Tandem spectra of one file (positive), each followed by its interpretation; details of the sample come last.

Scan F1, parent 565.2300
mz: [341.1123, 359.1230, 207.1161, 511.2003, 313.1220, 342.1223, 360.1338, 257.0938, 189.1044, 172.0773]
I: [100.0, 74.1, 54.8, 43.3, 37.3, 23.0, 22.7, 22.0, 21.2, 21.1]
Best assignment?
Ion C32H32F3N2O4+; neutral C32H31F3N2O4, RDBE 17; structure open. tR 4.0 min.
Peak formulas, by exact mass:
- 189.1044 C8H14FN2O2+
- 207.1161 C16H15+
- 511.2003 C32H26F3N2O+ (3 H2O lost)

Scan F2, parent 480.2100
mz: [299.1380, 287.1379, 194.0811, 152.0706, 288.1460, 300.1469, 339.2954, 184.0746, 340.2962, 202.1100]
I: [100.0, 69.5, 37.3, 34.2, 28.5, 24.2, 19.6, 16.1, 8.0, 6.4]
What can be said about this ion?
C26H30N3O6+; most likely C26H29N3O6 as [M+H]+. No structure assigned. tR 4.5 min.
Candidates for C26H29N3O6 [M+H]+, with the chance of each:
- 0.22 C=CC1=C(C)C(=Cc2[nH]c(Cc3[nH]c(C=O)c(C)c3CCC(=O)O)c(CCC(=O)O)c2C)NC1=O
- 0.18 C=CC1=C(C)C(=O)NC1=Cc1[nH]c(Cc2[nH]c(C=O)c(C)c2CCC(=O)O)c(CCC(=O)O)c1C
- 0.60 not listed
Peak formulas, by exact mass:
- 152.0706 C8H10NO2+
- 184.0746 C12H10NO+
- 194.0811 C10H12NO3+
- 287.1379 C16H19N2O3+
- 299.1380 C17H19N2O3+
- 300.1469 C17H20N2O3+•

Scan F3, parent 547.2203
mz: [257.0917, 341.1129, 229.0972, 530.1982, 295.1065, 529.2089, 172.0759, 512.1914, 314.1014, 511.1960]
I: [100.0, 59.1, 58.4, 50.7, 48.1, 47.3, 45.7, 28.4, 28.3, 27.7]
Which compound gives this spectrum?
Formula only (level 4): C27H27FN8O4, [M+H]+. tR 4.7 min.
Peak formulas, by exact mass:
- 529.2089 C27H26FN8O3+ (H2O lost)
- 530.1982 C27H25FN7O4+ (NH3 lost)

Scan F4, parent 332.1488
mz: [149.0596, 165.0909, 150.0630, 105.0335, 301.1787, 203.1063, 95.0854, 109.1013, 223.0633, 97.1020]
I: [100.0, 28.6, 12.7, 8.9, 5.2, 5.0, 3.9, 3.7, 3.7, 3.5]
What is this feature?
[M+NH4]+ of C18H18O5: Diethylene glycol dibenzoate, O=C(OCCOCCOC(=O)c1ccccc1)c1ccccc1. tR 4.9 min.
Candidates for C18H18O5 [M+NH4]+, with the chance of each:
- 0.91 Diethylene glycol dibenzoate, O=C(OCCOCCOC(=O)c1ccccc1)c1ccccc1
- 0.09 not listed
Peak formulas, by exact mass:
- 105.0335 C7H5O+ benzoyl
- 149.0596 C9H9O2+ (piece *CCOC(=O)c1ccccc1)
- 165.0909 C10H13O2+
- 203.1063 C13H15O2+

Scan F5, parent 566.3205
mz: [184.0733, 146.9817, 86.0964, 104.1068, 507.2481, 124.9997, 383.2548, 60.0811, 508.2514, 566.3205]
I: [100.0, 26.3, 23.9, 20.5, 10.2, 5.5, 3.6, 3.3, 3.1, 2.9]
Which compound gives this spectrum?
Ion formula C28H50NNaO7P+; adduct and structure open. tR 5.0 min.
Peak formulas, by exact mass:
- 86.0964 C5H12N+
- 104.1068 C5H14NO+
- 146.9817 C2H5NaO4P+
- 507.2481 C25H41NaO7P+ (C3H9N lost)
- 566.3205 precursor

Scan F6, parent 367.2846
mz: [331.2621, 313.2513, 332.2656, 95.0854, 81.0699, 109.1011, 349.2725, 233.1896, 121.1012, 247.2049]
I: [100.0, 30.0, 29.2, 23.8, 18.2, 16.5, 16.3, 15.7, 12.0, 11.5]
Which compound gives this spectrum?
C22H39O4+; most likely C22H38O4 as [M+H]+. No structure assigned. tR 5.4 min.
Candidates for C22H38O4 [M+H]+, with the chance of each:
- 0.08 7-[2-(3-hydroxydec-1-enyl)-5-oxocyclopentyl]heptanoic acid, CCCCCCCC(O)C=CC1CCC(=O)C1CCCCCCC(=O)O
- 0.06 CCCCCC(O)C=CC1CCC(=O)C1CCCCC(C)(C)CC(=O)O
- 0.05 CCCCC(C)(C)C=CCC1C(O)CC(=O)C1CCCCCCC(=O)O
- 0.04 CCCCCCC(O)C=CC1CCC(=O)C1CCCCCCCC(=O)O
- 0.77 not listed
Peak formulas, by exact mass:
- 81.0699 C6H9+
- 95.0854 C7H11+
- 109.1011 C8H13+
- 121.1012 C9H13+
- 233.1896 C16H25O+
- 247.2049 C17H27O+
- 313.2513 C22H33O+ (3 H2O lost)
- 331.2621 C22H35O2+ (2 H2O lost)
- 349.2725 C22H37O3+ (H2O lost)

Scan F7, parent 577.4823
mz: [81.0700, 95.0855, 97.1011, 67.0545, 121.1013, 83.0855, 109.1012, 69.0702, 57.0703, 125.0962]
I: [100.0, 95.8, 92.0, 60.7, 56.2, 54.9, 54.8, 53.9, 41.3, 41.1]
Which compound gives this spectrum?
Tentative composition C36H65O5+. tR 5.9 min.
Peak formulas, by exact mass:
- 57.0703 C4H9+
- 67.0545 C5H7+
- 69.0702 C5H9+
- 81.0700 C6H9+
- 83.0855 C6H11+
- 95.0855 C7H11+
- 97.1011 C7H13+
- 109.1012 C8H13+
- 121.1013 C9H13+
- 125.0962 C8H13O+

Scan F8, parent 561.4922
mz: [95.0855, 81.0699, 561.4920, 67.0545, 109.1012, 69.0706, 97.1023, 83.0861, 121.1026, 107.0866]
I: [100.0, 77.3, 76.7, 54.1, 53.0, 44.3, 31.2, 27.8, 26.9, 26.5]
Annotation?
Ion formula C36H65O4+; adduct and structure open. tR 6.0 min.
Candidates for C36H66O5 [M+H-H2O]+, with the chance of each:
- 0.04 CCCCCCC(O)CC=CCCCCCCCC(=O)OC(=O)CCCCCCCC=CCC(O)CCCCCC
- 0.04 CCCCCC=CCC(CCCCCCCCC(=O)O)OC(CC=CCCCCC)CCCCCCCCC(=O)O
- 0.04 CCCCCCC(CC=CCCCCCCCC(=O)O)OC(CC=CCCCCCCCC(=O)O)CCCCCC
- 0.03 CCCCCCC(O)CC=CCCCCCCCC(=O)OC(CC=CCCCCCCCC(=O)O)CCCCCC
- 0.85 not listed
Peak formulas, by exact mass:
- 67.0545 C5H7+
- 69.0706 C5H9+
- 81.0699 C6H9+
- 83.0861 C6H11+
- 95.0855 C7H11+
- 97.1023 C7H13+
- 107.0866 C8H11+
- 109.1012 C8H13+
- 561.4920 precursor

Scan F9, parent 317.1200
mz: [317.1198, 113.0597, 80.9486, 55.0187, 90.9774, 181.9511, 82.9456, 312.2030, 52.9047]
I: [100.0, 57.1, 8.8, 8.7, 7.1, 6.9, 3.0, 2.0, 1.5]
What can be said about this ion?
Ion formula C12H22NaO8+; adduct and structure open. Class: Carboxylic acids and derivatives. This ion alone may not settle the call. tR 6.9 min.
Peak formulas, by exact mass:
- 55.0187 C3H3O+
- 113.0597 C6H9O2+
- 317.1198 precursor

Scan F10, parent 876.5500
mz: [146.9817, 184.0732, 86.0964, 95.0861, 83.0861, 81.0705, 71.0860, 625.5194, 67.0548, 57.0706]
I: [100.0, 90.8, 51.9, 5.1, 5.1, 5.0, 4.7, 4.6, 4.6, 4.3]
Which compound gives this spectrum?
Ion formula C50H80NNaO8P+; adduct and structure open. This ion alone may not settle the call. tR 7.1 min.
Peak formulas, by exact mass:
- 57.0706 C4H9+
- 67.0548 C5H7+
- 71.0860 C5H11+
- 81.0705 C6H9+
- 83.0861 C6H11+
- 86.0964 C5H12N+
- 95.0861 C7H11+
- 146.9817 C2H5NaO4P+

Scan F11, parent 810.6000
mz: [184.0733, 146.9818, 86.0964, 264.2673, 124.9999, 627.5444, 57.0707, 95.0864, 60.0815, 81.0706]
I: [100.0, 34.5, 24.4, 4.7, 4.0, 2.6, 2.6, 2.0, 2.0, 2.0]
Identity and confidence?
Ion formula C44H86NNaO8P+; adduct and structure open. Class: Glycerophospholipids. tR 7.3 min.
Peak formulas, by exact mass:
- 86.0964 C5H12N+
- 146.9818 C2H5NaO4P+

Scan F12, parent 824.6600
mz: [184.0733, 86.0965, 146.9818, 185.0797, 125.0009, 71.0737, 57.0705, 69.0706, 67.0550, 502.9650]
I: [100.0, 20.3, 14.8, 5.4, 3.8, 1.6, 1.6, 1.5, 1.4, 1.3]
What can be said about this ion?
Lipid PC O-40:4 (C48H90NO7P, [M+H]+); chains and positions are not fixed. tR 7.6 min.
Peak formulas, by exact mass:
- 86.0965 C5H12N+
- 184.0733 C5H15NO4P+

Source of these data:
Sample origin: Homo sapiens
Acquired on: Q Exactive
Preparation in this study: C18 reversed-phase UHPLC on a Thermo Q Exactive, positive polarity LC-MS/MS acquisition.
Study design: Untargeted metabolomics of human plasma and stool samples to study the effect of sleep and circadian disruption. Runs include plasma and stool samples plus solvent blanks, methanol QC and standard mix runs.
Method: C18 RP-UHPLC, positive mode, Q Exactive
Material: blood plasma
Project: ONR HumanStudy
